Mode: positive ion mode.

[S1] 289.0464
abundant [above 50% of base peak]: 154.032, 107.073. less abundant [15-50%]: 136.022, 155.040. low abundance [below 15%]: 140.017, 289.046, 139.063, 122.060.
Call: Likely formula C14H12N2OS2 ([M+H]+, ion C14H13N2OS2+). RT = 7.6 min.
Assigned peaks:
  107.073 C7H9N+•
  122.060 C7H8NO+
  136.022 C7H6NS+
  140.017 C6H6NOS+
  154.032 C7H8NOS+
  155.040 C7H9NOS+•
  289.046 precursor

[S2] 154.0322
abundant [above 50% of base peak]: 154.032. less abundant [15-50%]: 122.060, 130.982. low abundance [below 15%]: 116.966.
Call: Composition C7H8NOS+; not identified further. RT = 7.6 min.
Assigned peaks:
  122.060 C7H8NO+ (loss of S)
  154.032 precursor

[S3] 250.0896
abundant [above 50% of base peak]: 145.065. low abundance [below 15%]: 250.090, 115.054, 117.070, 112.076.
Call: Tentative composition C13H16NO2S+. RT = 7.7 min.
Assigned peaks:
  112.076 C6H10NO+
  115.054 C9H7+
  117.070 C9H9+
  145.065 C10H9O+
  250.090 precursor

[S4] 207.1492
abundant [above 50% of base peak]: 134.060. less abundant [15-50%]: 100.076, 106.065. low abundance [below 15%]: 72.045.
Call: Likely formula C12H18N2O ([M+H]+, ion C12H19N2O+). RT = 7.7 min.
Assigned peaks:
  72.045 C3H6NO+
  100.076 C5H10NO+
  106.065 C7H8N+
  134.060 C8H8NO+ (loss of C4H11N)

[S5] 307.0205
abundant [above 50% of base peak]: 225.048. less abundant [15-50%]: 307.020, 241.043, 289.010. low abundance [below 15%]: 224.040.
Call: Likely formula C13H10N2O3S2 ([M+H]+, ion C13H11N2O3S2+). RT = 7.7 min.
Assigned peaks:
  225.048 C13H9N2S+ (loss of H2O3S)
  241.043 C13H9N2OS+ (loss of H2O2S)
  289.010 C13H9N2O2S2+ (loss of H2O)
  307.020 precursor

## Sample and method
Mass spectrometer: Q Exactive HF
Study design: Exo-metabolomics of culture supernatant from iron oxidizing bacteria, compared with medium blanks. Supernatants were solid phase extracted and analysed by untargeted LC-MS/MS.
Preparation in this study: Culture supernatant extracted by solid phase extraction (PPL); untargeted LC-MS/MS on Q Exactive HF.
Extract: solid phase extraction (PPL)
Material: culture supernatant
Dataset: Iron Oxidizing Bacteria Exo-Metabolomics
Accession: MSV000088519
